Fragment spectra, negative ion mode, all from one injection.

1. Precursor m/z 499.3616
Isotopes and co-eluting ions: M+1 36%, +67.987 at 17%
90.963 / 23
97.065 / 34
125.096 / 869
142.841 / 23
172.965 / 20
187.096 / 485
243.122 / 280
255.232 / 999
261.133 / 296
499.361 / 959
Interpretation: Composition C28H51O7-; not identified further. Likely class: Glycerolipids. Retention time: 2.6 min. Energy setting: 35.
Peaks: 125.096 = C8H13O-; 187.096 = C9H15O4-; 243.122 = C12H19O5-; 255.232 = C16H31O2-; 261.133 = C12H21O6-; 499.361 = precursor

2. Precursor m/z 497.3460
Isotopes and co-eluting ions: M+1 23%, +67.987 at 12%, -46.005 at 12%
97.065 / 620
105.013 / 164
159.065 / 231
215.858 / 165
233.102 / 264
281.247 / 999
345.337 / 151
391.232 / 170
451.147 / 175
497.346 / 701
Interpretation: Composition C28H49O7-; not identified further. Likely class: Glycerolipids. Retention time: 2.5 min. Energy setting: 35.
Peaks: 97.065 = C6H9O-; 159.065 = C7H11O4-; 233.102 = C10H17O6-; 281.247 = C18H33O2-; 345.337 = C21H45O3-; 497.346 = precursor

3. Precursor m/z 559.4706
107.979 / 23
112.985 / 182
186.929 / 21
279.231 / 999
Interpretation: Composition C36H63O4-; not identified further. Likely class: Fatty Acyls. Retention time: 2.6 min. Energy setting: 35.
Peaks: 279.231 = C18H31O2-

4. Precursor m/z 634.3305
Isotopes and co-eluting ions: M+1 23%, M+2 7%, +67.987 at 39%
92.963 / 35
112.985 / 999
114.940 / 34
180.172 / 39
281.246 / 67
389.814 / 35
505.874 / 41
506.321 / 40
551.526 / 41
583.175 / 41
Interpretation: Composition C28H54NNaO11P-; not identified further. Another ion of the same compound would help confirm this. Retention time: 2.4 min. Energy setting: 35.
Peaks: 112.985 = C2H2NaO4-

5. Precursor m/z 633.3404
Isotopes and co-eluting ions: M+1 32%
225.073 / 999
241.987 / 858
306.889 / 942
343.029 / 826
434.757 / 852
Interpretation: Unassigned. Retention time: 3.0 min. Energy setting: 35.

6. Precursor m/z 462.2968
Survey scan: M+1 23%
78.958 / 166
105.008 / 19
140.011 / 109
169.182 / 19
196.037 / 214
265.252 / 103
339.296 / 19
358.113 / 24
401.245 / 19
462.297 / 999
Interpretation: Composition C23H45NO6P-; not identified further. Likely class: Glycerophospholipids. Retention time: 2.7 min. Energy setting: 35.
Peaks: 78.958 = O3P-; 140.011 = C2H7NO4P-; 196.037 = C5H11NO5P-; 265.252 = C18H33O-; 401.245 = C21H38O5P- (loss of C2H7NO); 462.297 = precursor

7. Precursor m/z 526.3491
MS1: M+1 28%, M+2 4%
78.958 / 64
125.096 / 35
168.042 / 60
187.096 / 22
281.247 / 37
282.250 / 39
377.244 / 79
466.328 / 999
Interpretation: Likely formula C24H52NO6P ([M+HCOO]-, ion C25H53NO8P-). Retention time: 2.6 min. Energy setting: 35.
Peaks: 78.958 = O3P-; 168.042 = C4H11NO4P-; 377.244 = C19H38O5P-; 466.328 = C23H49NO6P- (loss of C2H4O2)

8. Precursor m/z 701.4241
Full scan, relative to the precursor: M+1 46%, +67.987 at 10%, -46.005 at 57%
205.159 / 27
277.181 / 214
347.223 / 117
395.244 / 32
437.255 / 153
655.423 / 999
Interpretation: Composition C40H61O10-; not identified further. Retention time: 2.4 min. Energy setting: 35.
Peaks: 277.181 = C17H25O3-; 347.223 = C21H31O4-; 437.255 = C24H37O7-; 655.423 = C39H59O8- (loss of CH2O2)

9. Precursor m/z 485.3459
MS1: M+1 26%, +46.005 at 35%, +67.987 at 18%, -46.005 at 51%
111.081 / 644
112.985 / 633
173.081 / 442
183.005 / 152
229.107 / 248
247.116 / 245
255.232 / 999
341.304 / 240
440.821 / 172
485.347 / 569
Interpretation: Composition C27H49O7-; not identified further. Likely class: Glycerolipids. Retention time: 2.5 min. Energy setting: 35.
Peaks: 111.081 = C7H11O-; 173.081 = C8H13O4-; 229.107 = C11H17O5-; 247.116 = C11H19O6-; 255.232 = C16H31O2-; 341.304 = C21H41O3-; 485.347 = precursor

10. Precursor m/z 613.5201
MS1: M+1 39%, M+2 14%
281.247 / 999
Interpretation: Composition C40H69O4-; not identified further. Retention time: 2.9 min. Energy setting: 35.
Peaks: 281.247 = C18H33O2-

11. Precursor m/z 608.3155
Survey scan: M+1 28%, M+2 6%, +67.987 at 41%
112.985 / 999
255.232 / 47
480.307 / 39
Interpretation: Composition C26H52NNaO11P-; not identified further. Another ion of the same compound would help confirm this. Retention time: 2.4 min. Energy setting: 35.
Peaks: 112.985 = C2H2NaO4-; 255.232 = C16H31O2-

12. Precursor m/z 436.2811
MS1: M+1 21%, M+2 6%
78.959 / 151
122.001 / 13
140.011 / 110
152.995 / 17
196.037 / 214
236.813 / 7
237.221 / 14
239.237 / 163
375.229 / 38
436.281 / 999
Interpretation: Composition C21H43NO6P-; not identified further. Likely class: Glycerophospholipids. Retention time: 2.6 min. Energy setting: 35.
Peaks: 78.959 = O3P-; 122.001 = C2H5NO3P-; 140.011 = C2H7NO4P-; 152.995 = C3H6O5P-; 196.037 = C5H11NO5P-; 237.221 = C16H29O-; 239.237 = C16H31O-; 375.229 = C19H36O5P- (loss of C2H7NO); 436.281 = precursor

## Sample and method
Source: Homo sapiens
Instrument: Obitrap ID-X Tribrid
Study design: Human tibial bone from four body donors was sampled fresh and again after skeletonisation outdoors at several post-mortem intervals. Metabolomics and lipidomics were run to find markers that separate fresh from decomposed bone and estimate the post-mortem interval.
Sample: time: 2-10 days (fresh, pre-placement); clinical group: deceased body donor; material: tibial bone; method: HILIC, negative ESI, metabolomics; decomposition stage: Fresh
Dataset: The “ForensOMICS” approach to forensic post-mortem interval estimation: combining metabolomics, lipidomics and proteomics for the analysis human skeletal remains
